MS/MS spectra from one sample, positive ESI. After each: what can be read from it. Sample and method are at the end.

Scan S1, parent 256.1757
89.060 100 C4H9O2+ (piece *CCOCCO)
90.063 5
123.117 4
133.086 67
134.089 5
151.096 6 C6H15O4+ (piece *OCCOCCOCCO)
177.112 10 C8H17O4+ (piece *CCOCCOCCOCCO)
195.123 5 C8H19O5+ (piece *OCCOCCOCCOCCO)
239.149 80 C10H23O6+ loss of NH3
240.152 12
-> Best structure, with high confidence: pentaethylene glycol, OCCOCCOCCOCCOCCO (C10H22O6, [M+NH4]+). Estimated probability 0.90. tR 56 s.
Candidates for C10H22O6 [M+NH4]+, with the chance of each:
pentaethylene glycol, OCCOCCOCCOCCOCCO, p=0.90
not listed, p=0.10

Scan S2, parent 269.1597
87.045 9 C4H7O2+
89.060 100 C4H9O2+
101.060 43 C5H9O2+
103.039 9 C4H7O3+
125.097 8 C8H13O+
133.086 40
143.107 9 C8H15O2+
145.086 23 C7H13O3+
151.097 15 C6H15O4+
156.077 12
-> C11H25O7+; most likely C11H24O7 as [M+H]+. No structure assigned. Estimated probability 0.97. tR 57 s.

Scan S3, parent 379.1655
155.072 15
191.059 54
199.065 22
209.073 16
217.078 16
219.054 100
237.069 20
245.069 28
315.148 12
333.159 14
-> Unassigned. tR 57 s.

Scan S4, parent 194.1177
89.060 48
107.049 10 C7H7O+ loss of C4H9NO
107.086 10 C8H11+ loss of C3H5NO2
109.960 10
118.046 25
133.086 12
135.044 50 C8H7O2+ loss of C3H9N
135.080 13 C9H11O+ loss of C2H5NO
170.973 9
194.118 100 precursor
-> The ion is C11H16NO2+. Estimated probability 1.00. tR 58 s.

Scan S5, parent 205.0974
118.065 8 C8H8N+ loss of C3H5NO2
132.081 4 C9H10N+ loss of C2H3NO2
144.081 12 C10H10N+ loss of CH3NO2
146.060 72 C9H8NO+ loss of C2H5NO
147.063 8
159.092 9 C10H11N2+ loss of CH2O2
170.060 4 C11H8NO+ loss of H2O + NH3
188.070 100 C11H10NO2+ loss of NH3
189.074 16
-> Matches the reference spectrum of Tryptophan. Formula C11H12N2O2, ion [M+H]+, structure NC(Cc1c[nH]c2ccccc12)C(=O)O. Ambiguous: O=C(O)CNCc1c[nH]c2ccccc12 fits too. tR 59 s.

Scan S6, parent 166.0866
84.960 15
107.086 7 C8H11+ loss of CHNO2
109.041 9
109.065 7 C7H9O+ loss of C2H3NO
118.047 25
120.081 100 C8H10N+ loss of CH2O2
121.084 10
125.060 10 C7H9O2+ loss of C2H3N
149.060 9 C9H9O2+ loss of NH3
158.078 5
-> The ion is C9H12NO2+. May be an in-source fragment. Estimated probability 1.00. tR 59 s.

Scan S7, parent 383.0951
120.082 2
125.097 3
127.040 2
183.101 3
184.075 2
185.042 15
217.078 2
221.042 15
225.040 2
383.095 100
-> Unassigned. tR 61 s.

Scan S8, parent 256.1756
89.060 100 C4H9O2+ (piece *CCOCCO)
90.064 5
123.117 3
133.086 68
134.089 5
151.097 7 C6H15O4+ (piece *OCCOCCOCCO)
177.112 10 C8H17O4+ (piece *CCOCCOCCOCCO)
195.123 5 C8H19O5+ (piece *OCCOCCOCCOCCO)
239.149 76 C10H23O6+ loss of NH3
240.152 11
-> Best structure, with high confidence: pentaethylene glycol, OCCOCCOCCOCCOCCO (C10H22O6, [M+NH4]+). Estimated probability 0.91. tR 62 s.
Candidates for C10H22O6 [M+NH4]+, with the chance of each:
pentaethylene glycol, OCCOCCOCCOCCOCCO, p=0.91
not listed, p=0.09

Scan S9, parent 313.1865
89.060 67 C4H9O2+
101.060 56 C5H9O2+
105.034 17 C7H5O+
114.091 21
133.086 29
145.086 28 C7H13O3+
149.060 100 C9H9O2+
151.096 10 C6H15O4+
163.099 8
183.102 7 C10H15O3+
-> C13H29O8+; most likely C13H28O8 as [M+H]+. No structure assigned. Estimated probability 0.95. tR 64 s.

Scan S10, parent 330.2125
89.060 100 C4H9O2+
101.060 65 C5H9O2+
133.086 64
145.086 41 C7H13O3+
149.062 28
151.097 20 C6H15O4+
191.059 15
219.054 49
313.185 83 C13H29O8+ loss of NH3
314.190 15
-> C13H32NO8+; most likely C13H28O8 as [M+NH4]+. No structure assigned. Likely class: Glycerolipids. Estimated probability 0.95. tR 68 s.
Candidates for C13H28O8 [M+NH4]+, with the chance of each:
OCCOCCOCCOCC(O)COCCOCCO (in silico), p=0.07
OCCOCCOCCOCCOCC(O)COCCO (in silico), p=0.04
pentaerythritol ethoxylate (3/4 EO/OH), OCCOCC(COCCO)(COCCO)COCCO, p=0.03
not listed, p=0.86

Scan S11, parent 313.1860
87.045 14 C4H7O2+
89.060 100 C4H9O2+
101.060 55 C5H9O2+
105.034 9 C7H5O+
133.086 52
145.086 34 C7H13O3+
149.060 61 C9H9O2+
151.039 12 C8H7O3+
151.096 13 C6H15O4+
193.063 13
-> C13H29O8+; most likely C13H28O8 as [M+H]+. No structure assigned. Likely class: Glycerolipids. Estimated probability 0.99. tR 70 s.

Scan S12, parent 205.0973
118.065 8 C8H8N+ loss of C3H5NO2
132.081 4 C9H10N+ loss of C2H3NO2
144.081 12 C10H10N+ loss of CH3NO2
146.060 67 C9H8NO+ loss of C2H5NO
147.063 8
159.092 8 C10H11N2+ loss of CH2O2
170.060 4 C11H8NO+ loss of H2O + NH3
188.070 100 C11H10NO2+ loss of NH3
189.074 15
-> [M+H]+ of Tryptophan (C11H12N2O2); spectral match. NC(Cc1c[nH]c2ccccc12)C(=O)O The isomer O=C(O)CNCc1c[nH]c2ccccc12 fits about as well. tR 70 s.

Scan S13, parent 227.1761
84.045 6 C4H6NO+
86.097 11 C5H12N+
114.092 100 C6H12NO+
115.095 8
116.071 18 C5H10NO2+
118.086 6 C5H12NO2+
123.081 4 C8H11O+
183.113 12 C9H15N2O2+ loss of C3H8
-> The ion is C12H23N2O2+. Estimated probability 0.92. tR 70 s.

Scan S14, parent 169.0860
81.070 52 C6H9+ loss of C3H4O3
95.086 41 C7H11+ loss of C2H2O3
109.065 100 C7H9O+ loss of C2H4O2
111.044 40 C6H7O2+ loss of C3H6O
123.081 99 C8H11O+ loss of CH2O2
125.060 38 C7H9O2+ loss of C2H4O
133.065 67 C9H9O+ loss of 2 H2O
141.055 48 C7H9O3+ loss of C2H4
151.075 64 C9H11O2+ loss of H2O
169.086 43 precursor
-> The ion is C9H13O3+. Estimated probability 1.00. tR 72 s.

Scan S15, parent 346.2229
81.070 5 C6H9+
84.081 4
102.092 100 C5H12NO+
103.095 5
123.117 17 C9H15+
145.050 4
346.222 50 precursor
-> C17H32NO6+; most likely C17H31NO6 as [M+H]+. No structure assigned. Estimated probability 0.99. tR 74 s.
Candidates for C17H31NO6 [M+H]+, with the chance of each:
CC1(C)CC(OC(=O)CCC(=O)OCCO)CC(C)(C)N1CCO (in silico), p=0.16
CC1(C)CC(OCCOC(=O)CCC(=O)O)CC(C)(C)N1CCO (in silico), p=0.05
not listed, p=0.79

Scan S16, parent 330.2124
89.060 100 C4H9O2+
101.060 68 C5H9O2+
133.086 57
145.086 40 C7H13O3+
149.060 19 C9H9O2+
151.096 18 C6H15O4+
163.097 11 C7H15O4+
207.123 13
313.185 79 C13H29O8+ loss of NH3
314.190 15
-> C13H32NO8+; most likely C13H28O8 as [M+NH4]+. No structure assigned. Estimated probability 0.98. tR 74 s.
Candidates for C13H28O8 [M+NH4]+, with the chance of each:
OCCOCCOCCOCC(O)COCCOCCO (in silico), p=0.07
OCCOCCOCCOCCOCC(O)COCCO (in silico), p=0.04
pentaerythritol ethoxylate (3/4 EO/OH), OCCOCC(COCCO)(COCCO)COCCO, p=0.03
not listed, p=0.86

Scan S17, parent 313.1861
87.045 13 C4H7O2+
89.060 100 C4H9O2+
101.060 58 C5H9O2+
133.086 43
145.086 36 C7H13O3+
149.060 39 C9H9O2+
151.039 11 C8H7O3+
151.096 11 C6H15O4+
163.097 7 C7H15O4+
313.191 17
-> C13H29O8+; most likely C13H28O8 as [M+H]+. No structure assigned. Likely class: Glycerolipids. Estimated probability 1.00. tR 75 s.

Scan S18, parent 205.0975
76.076 11
118.065 8 C8H8N+ loss of C3H5NO2
144.081 12 C10H10N+ loss of CH3NO2
146.060 70 C9H8NO+ loss of C2H5NO
147.042 8
147.063 8
159.092 7 C10H11N2+ loss of CH2O2
188.071 100 C11H10NO2+ loss of NH3
188.127 6
189.074 15
-> Neutral formula C11H12N2O2 ([M+H]+); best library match Tryptophan, SMILES NC(Cc1c[nH]c2ccccc12)C(=O)O. The spectrum does not separate it from O=C(O)CNCc1c[nH]c2ccccc12. tR 76 s.

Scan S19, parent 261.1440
84.045 41 C4H6NO+
86.097 100 C5H12N+
95.050 8
130.050 17 C5H8NO3+
132.102 79 C6H14NO2+
144.083 11
159.092 12
198.113 18 C10H16NO3+ loss of CH5NO2
244.118 19 C11H18NO5+ loss of NH3
245.096 17
-> Tentative: gamma-Glutamylleucine (C11H20N2O5, [M+H]+), CC(C)CC(NC(=O)CCC(N)C(=O)O)C(=O)O, or a close isomer. tR 77 s.

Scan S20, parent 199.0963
93.070 21 C7H9+
95.050 35 C6H7O+
99.044 13 C5H7O2+
102.092 27
121.065 21 C8H9O+ loss of C2H6O3
123.081 14 C8H11O+ loss of C2H4O3
135.081 14 C9H11O+ loss of CH2O2 + H2O
140.047 20 C7H8O3+•
141.093 16
181.086 100 C10H13O3+ loss of H2O
-> C10H15O4+; most likely C10H14O4 as [M+H]+. No structure assigned. Estimated probability 0.93. tR 77 s.

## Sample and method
Listed for the study as a whole: Homo sapiens, environmental samples
Mass spectrometer: Orbitrap (Q-Exactive)
Preparation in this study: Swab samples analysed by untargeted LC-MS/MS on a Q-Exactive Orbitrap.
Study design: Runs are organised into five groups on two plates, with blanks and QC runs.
This injection: material: swab
